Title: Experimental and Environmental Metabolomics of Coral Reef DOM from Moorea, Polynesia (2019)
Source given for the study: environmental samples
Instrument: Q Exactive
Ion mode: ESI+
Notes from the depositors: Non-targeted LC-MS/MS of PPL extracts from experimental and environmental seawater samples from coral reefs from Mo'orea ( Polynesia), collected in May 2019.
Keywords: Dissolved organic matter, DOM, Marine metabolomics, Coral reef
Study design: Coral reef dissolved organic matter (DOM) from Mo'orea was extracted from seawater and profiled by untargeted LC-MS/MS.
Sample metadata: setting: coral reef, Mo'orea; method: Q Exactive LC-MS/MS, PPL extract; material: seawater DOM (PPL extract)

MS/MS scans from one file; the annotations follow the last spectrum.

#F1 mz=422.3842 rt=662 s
- 20-100%: 89.060 133.086 195.123 [C8H19O5+] 377.327 [C21H45O5+ (loss of C2H7N)] 422.385 [C23H52NO5+ precursor]
- 5-20%: 81.070 [C6H9+] 85.101 [C6H13+] 87.044 [C4H7O2+] 95.086 [C7H11+] 102.128 107.070 [C4H11O3+] 137.133 [C10H17+] 151.097 [C6H15O4+] 153.055 175.097 [C8H15O4+] 177.113
- 0-5%: 83.086 [C6H11+] 85.065 [C5H9O+] 109.102 119.086 [C9H11+] 213.186 255.234
#F2 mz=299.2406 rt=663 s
- 20-100%: 299.240 [C18H35OS+ precursor]
- 5-20%: 81.070 [C6H9+] 83.086 [C6H11+] 95.086 [C7H11+] 97.101 [C7H13+] 109.101 [C8H13+] 111.117 [C8H15+] 123.117 [C9H15+] 137.133 [C10H17+]
- 0-5%: 77.006 [C2H5OS+] 85.101 [C6H13+] 91.021 [C3H7OS+] 105.037 [C4H9OS+] 119.053 [C5H11OS+] 125.133 [C9H17+] 133.068 [C6H13OS+] 147.084 [C7H15OS+] 151.148 [C11H19+] 161.100 [C8H17OS+] 165.164 [C12H21+] 175.115 [C9H19OS+] 249.258 [C18H33+ (loss of H2OS)]
#F3 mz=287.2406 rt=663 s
- 20-100%: 287.240 [C17H35OS+ precursor]
- 5-20%: 77.006 [C2H5OS+] 83.086 [C6H11+] 85.101 [C6H13+] 97.101 [C7H13+] 111.117 [C8H15+]
- 0-5%: 81.070 [C6H9+] 87.026 [C4H7S+] 91.021 [C3H7OS+] 95.086 [C7H11+] 101.042 [C5H9S+] 105.037 [C4H9OS+] 109.101 [C8H13+] 115.058 [C6H11S+] 119.053 [C5H11OS+] 123.117 [C9H15+] 125.133 [C9H17+] 133.068 [C6H13OS+] 147.084 [C7H15OS+] 161.100 [C8H17OS+] 175.115 [C9H19OS+] 189.131 [C10H21OS+ (loss of C7H14)]
#F4 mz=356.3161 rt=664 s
- 20-100%: 95.086 [C7H11+] 109.101 [C8H13+] 127.112 [C8H15O+] 175.148 [C13H19+] 177.164 [C13H21+] 193.159 [C13H21O+] 212.201 [C13H26NO+] 228.196 [C13H26NO2+]
- 5-20%: 81.070 [C6H9+] 83.086 [C6H11+] 97.101 [C7H13+] 111.081 [C7H11O+] 111.117 [C8H15+] 119.086 [C9H11+] 121.101 [C9H13+] 133.101 [C10H13+] 135.117 [C10H15+] 195.174 [C13H23O+] 211.169 [C13H23O2+] 311.241 339.289 [C21H39O3+ (loss of NH3)] 356.316 [C21H42NO3+ precursor]
#F5 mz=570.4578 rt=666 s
- 20-100%: 89.060 [C4H9O2+] 133.086 [C6H13O3+] 177.112 [C8H17O4+] 371.228 [C16H35O9+]
- 5-20%: 85.101 [C6H13+]
- 0-5%: 87.044 [C4H7O2+] 221.139 283.175 327.201
#F6 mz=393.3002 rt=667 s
- 20-100%: 81.070 [C6H9+] 95.049 [C6H7O+] 113.060 [C6H9O2+] 121.101 [C9H13+] 221.154 [C14H21O2+] 239.164 [C14H23O3+]
- 5-20%: 85.065 [C5H9O+] 93.070 [C7H9+] 95.086 [C7H11+] 107.086 [C8H11+] 109.102 [C8H13+] 119.086 [C9H11+] 133.101 [C10H13+] 137.133 [C10H17+] 145.101 [C11H13+] 159.116 [C12H15+] 161.133 [C12H17+] 163.112 [C11H15O+] 185.133 [C14H17+] 203.143 [C14H19O+] 348.245 375.272
#F7 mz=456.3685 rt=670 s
- 20-100%: 109.101 [C8H13+] 155.107 [C9H15O2+] 172.133 [C9H18NO2+] 173.117 [C9H17O3+]
- 5-20%: 81.070 [C6H9+] 83.086 [C6H11+] 93.070 [C7H9+] 95.086 [C7H11+] 107.086 [C8H11+] 119.086 [C9H11+] 121.101 [C9H13+] 123.117 [C9H15+] 133.101 [C10H13+] 137.096 [C9H13O+] 147.117 [C11H15+] 150.041 [C4H8NO5+] 151.112 [C10H15O+] 200.165 [C11H22NO2+] 217.195 [C16H25+] 235.206 [C16H27O+] 243.196 [C14H27O3+] 253.216 [C16H29O2+]
#F8 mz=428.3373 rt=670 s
- 20-100%: 93.070 [C7H9+] 133.101 [C10H13+] 151.112 [C10H15O+] 243.196 [C14H27O3+]
- 5-20%: 81.070 [C6H9+] 99.081 [C6H11O+] 105.070 [C8H9+] 107.086 [C8H11+] 109.101 [C8H13+] 127.112 [C8H15O+] 135.117 [C10H15+] 271.190 [C15H27O4+] 393.300 [C24H41O4+ (loss of H2O + NH3)]
- 0-5%: 91.054 [C7H7+] 95.086 99.117 123.117 [C9H15+] 145.122 411.312
#F9 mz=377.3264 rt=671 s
- 20-100%: 85.101 [C6H13+] 89.060 133.086 195.123 [C8H19O5+]
- 5-20%: 81.070 [C6H9+] 83.086 [C6H11+] 95.086 [C7H11+] 97.101 [C7H13+] 99.117 [C7H15+] 103.076 [C5H11O2+] 109.101 [C8H13+] 111.117 [C8H15+] 117.091 [C6H13O2+] 137.133 [C10H17+] 141.164 [C10H21+] 145.101 [C11H13+] 151.097 [C6H15O4+] 159.080 173.133 [C13H17+] 223.133 334.230 336.244
#F10 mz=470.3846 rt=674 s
- 20-100%: 81.070 [C6H9+] 85.065 [C5H9O+] 93.070 [C7H9+] 95.086 [C7H11+] 107.086 [C8H11+] 109.101 [C8H13+] 133.101 [C10H13+] 135.117 [C10H15+] 151.112 [C10H15O+] 153.091 [C9H13O2+] 156.102 [C8H14NO2+] 243.196 [C14H27O3+] 253.180 [C15H25O3+] 257.212 [C15H29O3+] 407.315 [C25H43O4+ (loss of C2H9NO)] 470.387 [C27H52NO5+ precursor]
- 5-20%: 83.086 [C6H11+] 99.080 [C6H11O+] 105.070 [C8H9+] 121.101 [C9H13+] 123.117 [C9H15+] 137.133 [C10H17+]
#F11 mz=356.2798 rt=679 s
- 20-100%: 128.071 [C6H10NO2+] 156.102 [C8H14NO2+] 184.133 [C10H18NO2+]
- 5-20%: 84.081 [C5H10N+] 256.228 [C15H30NO2+]
#F12 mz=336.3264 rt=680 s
- 20-100%: 81.070 [C6H9+] 83.086 [C6H11+] 89.060 93.070 [C7H9+] 95.086 [C7H11+] 97.101 [C7H13+] 109.101 [C8H13+] 121.101 [C9H13+] 123.117 [C9H15+] 133.101 [C10H13+] 135.117 [C10H15+] 147.117 [C11H15+] 149.133 [C11H17+] 151.097 301.289 [C22H37+ (loss of H2O + NH3)] 318.222 319.300 [C22H39O+ (loss of NH3)] 336.327 [C22H42NO+ precursor]
- 5-20%: 107.086 [C8H11+] 114.092 [C6H12NO+] 119.086 [C9H11+] 161.132 [C12H17+]
#F13 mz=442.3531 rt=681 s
- 20-100%: 81.070 [C6H9+] 93.070 [C7H9+] 95.086 [C7H11+] 107.086 [C8H11+] 109.101 [C8H13+] 119.086 [C9H11+] 123.117 [C9H15+] 133.101 [C10H13+] 151.112 [C10H15O+] 189.164 [C14H21+] 197.190 [C13H25O+] 207.175 [C14H23O+] 225.185 [C14H25O2+] 425.327 [C25H45O5+ (loss of NH3)]
- 5-20%: 83.086 [C6H11+] 91.054 [C7H7+] 97.101 [C7H13+] 105.070 [C8H9+] 121.101 [C9H13+] 147.117 [C11H15+] 219.174 [C15H23O+] 239.201 [C15H27O2+]
#F14 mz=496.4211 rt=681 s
- 20-100%: 89.060 133.086 283.176 [C12H27O7+]
- 5-20%: 177.112
- 0-5%: 85.101 [C6H13+] 195.123 [C8H19O5+] 239.149
#F15 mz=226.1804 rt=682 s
- 20-100%: 79.055 [C6H7+] 81.070 [C6H9+] 93.070 [C7H9+] 95.086 [C7H11+] 107.086 [C8H11+] 121.101 [C9H13+] 131.086 [C10H11+ (loss of C3H13NO2)] 149.133 [C11H17+ (loss of C2H7NO2)] 163.148 [C12H19+ (loss of CH5NO2)] 173.133 [C13H17+ (loss of 2 H2O + NH3)] 191.143 [C13H19O+ (loss of H2O + NH3)] 209.154 [C13H21O2+ (loss of NH3)] 226.181 [C13H24NO2+ precursor]
- 5-20%: 83.086 [C6H11+] 91.054 [C7H7+] 97.065 [C6H9O+] 105.070 [C8H9+] 109.101 [C8H13+] 145.102 [C11H13+ (loss of C2H11NO2)] 147.117 [C11H15+ (loss of C2H9NO2)] 161.970 180.175 [C12H22N+ (loss of CH2O2)]
#F16 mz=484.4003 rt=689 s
- 20-100%: 81.070 [C6H9+] 95.086 [C7H11+] 109.101 [C8H13+] 155.107 [C9H15O2+] 172.133 [C9H18NO2+] 173.118 [C9H17O3+] 200.165 [C11H22NO2+]
- 5-20%: 83.086 [C6H11+] 85.065 [C5H9O+] 97.101 [C7H13+] 119.086 [C9H11+] 121.101 [C9H13+] 123.117 [C9H15+] 137.097 [C9H13O+] 137.132 [C10H17+] 147.117 [C11H15+] 161.133 [C12H17+] 165.127 [C11H17O+] 183.138 [C11H19O2+] 201.149 [C11H21O3+] 245.227 [C18H29+] 263.236 [C18H31O+]
#F17 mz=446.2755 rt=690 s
- 20-100%: 81.070 [C6H9+] 95.086 [C7H11+] 101.060 [C5H9O2+] 109.101 [C8H13+] 129.055 [C6H9O3+] 197.190 [C13H25O+] 225.184 [C14H25O2+] 243.196 [C14H27O3+]
- 5-20%: 83.086 [C6H11+] 93.070 [C7H9+] 111.117 [C8H15+] 115.039 [C5H7O3+] 119.086 [C9H11+] 133.101 [C10H13+] 137.133 [C10H17+] 147.117 [C11H15+] 185.081 [C9H13O4+] 189.164 [C14H21+] 207.175 [C14H23O+] 257.211 [C15H29O3+] 373.257 397.296
#F18 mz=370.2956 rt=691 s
- 20-100%: 156.102 [C8H14NO2+]
- 5-20%: 112.112 [C7H14N+] 128.071 [C6H10NO2+] 130.123 [C7H16NO+] 270.243 [C16H32NO2+]
- 0-5%: 81.070 325.255
#F19 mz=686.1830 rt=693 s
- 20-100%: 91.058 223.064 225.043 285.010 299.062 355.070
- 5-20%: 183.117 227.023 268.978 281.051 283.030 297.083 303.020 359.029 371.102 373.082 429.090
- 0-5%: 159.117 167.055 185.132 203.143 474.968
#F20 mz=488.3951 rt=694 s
- 20-100%: 81.070 [C6H9+] 95.086 [C7H11+] 99.044 [C5H7O2+] 109.101 [C8H13+] 271.191 [C15H27O4+]
- 5-20%: 83.086 [C6H11+] 97.101 [C7H13+] 107.086 [C8H11+] 117.055 [C5H9O3+] 121.101 [C9H13+] 123.117 [C9H15+] 133.102 [C10H13+] 137.133 [C10H17+] 155.143 [C10H19O+] 201.149 [C11H21O3+] 207.174 [C14H23O+] 217.196 [C16H25+] 233.190 [C16H25O+] 235.206 [C16H27O+] 243.196 [C14H27O3+] 253.180 [C15H25O3+] 299.258 [C18H35O3+]
#F21 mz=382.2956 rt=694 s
- 20-100%: 84.081 [C5H10N+] 128.071 [C6H10NO2+] 128.107 [C7H14NO+] 172.097 [C8H14NO3+] 184.133 [C10H18NO2+] 228.160 [C12H22NO3+]
- 5-20%: 81.070 [C6H9+]
- 0-5%: 137.132
#F22 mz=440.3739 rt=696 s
- 20-100%: 81.070 [C6H9+] 137.133 [C10H17+] 161.133 [C12H17+] 201.164 [C15H21+] 219.174 [C15H23O+] 237.185 [C15H25O2+] 391.322
- 5-20%: 93.070 [C7H9+] 95.086 [C7H11+] 105.070 [C8H9+] 107.086 [C8H11+] 109.101 [C8H13+] 111.081 [C7H11O+] 119.086 [C9H11+] 121.101 [C9H13+] 133.101 [C10H13+] 145.101 [C11H13+] 159.117 [C12H15+] 173.133 [C13H17+] 175.148 [C13H19+] 237.149 [C14H21O3+] 255.196 [C15H27O3+]
#F23 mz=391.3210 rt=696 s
- 20-100%: 81.070 [C6H9+] 95.086 [C7H11+] 137.133 [C10H17+] 145.101 [C11H13+] 149.023 161.133 [C12H17+] 201.164 [C15H21+] 219.175 [C15H23O+] 237.185 [C15H25O2+] 255.196 [C15H27O3+]
- 5-20%: 93.070 [C7H9+] 105.070 [C8H9+] 107.086 [C8H11+] 109.101 [C8H13+] 119.086 [C9H11+] 121.101 [C9H13+] 159.117 [C12H15+] 173.133 [C13H17+] 175.148 [C13H19+] 177.164 [C13H21+] 181.122 [C11H17O2+] 391.320 [C25H43O3+ precursor]
#F24 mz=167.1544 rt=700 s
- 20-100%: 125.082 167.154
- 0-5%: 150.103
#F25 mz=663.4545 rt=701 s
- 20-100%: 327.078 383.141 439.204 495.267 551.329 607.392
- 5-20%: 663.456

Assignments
F1 (422.3842): Ion C23H52NO5+, likely [M+NH4]+ of C23H48O5; structure open. Class: Organooxygen compounds.
Possible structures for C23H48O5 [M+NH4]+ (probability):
- 2-[2-[2-(2-pentadecoxyethoxy)ethoxy]ethoxy]ethanol, CCCCCCCCCCCCCCCOCCOCCOCCOCCO, p=0.45
- CCCCCCCCCCCC(C)CCOCCOCCOCCOCCO (in silico), p=0.03
- something else, p=0.52
F2 (299.2406): Ion C18H35OS+, likely [M+H]+ of C18H34OS; structure open. Estimated probability 0.91.
F3 (287.2406): Ion C17H35OS+, likely [M+H]+ of C17H34OS; structure open.
F4 (356.3161): Ion formula C21H42NO3+; adduct and structure open. Estimated probability 0.94.
F5 (570.4578): Ion C29H64NO9+, likely [M+NH4]+ of C29H60O9; structure open. Class: Organooxygen compounds.
Possible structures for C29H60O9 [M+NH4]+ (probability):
- CCCCCCCCCCCC(C)OCCOCCOCCOCCOCCOCCOCCOCCO, p=0.26
- CCCCCCCCCCCCCOCCOCCOCCOCCOCCOCCOCCOCCO, p=0.14
- CCCCCCCCCCC(CC)OCCOCCOCCOCCOCCOCCOCCOCCO (in silico), p=0.04
- CCCCCCC(CCCCCC)OCCOCCOCCOCCOCCOCCOCCOCCO (in silico), p=0.03
- something else, p=0.53
F6 (393.3002): Ion formula C24H41O4+; adduct and structure open. Estimated probability 0.95.
F7 (456.3685): Ion formula probably C26H50NO5+. Estimated probability 0.87.
F8 (428.3373): Ion C24H46NO5+, likely [M+NH4]+ of C24H42O5; structure open. Estimated probability 0.99.
F9 (377.3264): Ion C21H45O5+, likely [M+H]+ of C21H44O5; structure open. Class: Organooxygen compounds.
F10 (470.3846): Ion formula probably C27H52NO5+.
F11 (356.2798): Ion formula C20H38NO4+; adduct and structure open.
F12 (336.3264): Ion C22H42NO+, likely [M+H]+ of C22H41NO; structure open.
F13 (442.3531): Ion C25H48NO5+, likely [M+NH4]+ of C25H44O5; structure open. Class: Fatty Acyls. Estimated probability 0.99.
F14 (496.4211): Ion C26H58NO7+, likely [M+NH4]+ of C26H54O7; structure open.
Possible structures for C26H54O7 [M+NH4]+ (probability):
- 3,6,9,12,15,18-Hexaoxadotriacontan-1-ol, CCCCCCCCCCCCCCOCCOCCOCCOCCOCCOCCO, p=0.30
- CCCCCCCCCCCCC(C)OCCOCCOCCOCCOCCOCCO (in silico), p=0.07
- something else, p=0.63
F15 (226.1804): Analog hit: Brassylic acid | O=C(O)CCCCCCCCCCCC(=O)O | [M+H-H2O]+ | delta -0.9840 | +HN -O. Ion formula C13H24NO2+. Most simply O replaced by NH (such as acid to amide), position undetermined. The scaffold is a hypothesis.
F16 (484.4003): Ion formula probably C28H54NO5+. Estimated probability 0.90.
F17 (446.2755): Ion formula C22H40NO8+; adduct and structure open.
F18 (370.2956): Ion formula C21H40NO4+; adduct and structure open. Estimated probability 1.00.
F19 (686.1830): No confident match or formula.
F20 (488.3951): Ion formula C27H54NO6+; adduct and structure open.
F21 (382.2956): Ion formula probably C22H40NO4+.
F22 (440.3739): Ion formula C26H50NO4+; adduct and structure open.
F23 (391.3210): Ion formula C25H43O3+; adduct and structure open. Estimated probability 0.97.
F24 (167.1544): Unassigned.
F25 (663.4545): No annotation.
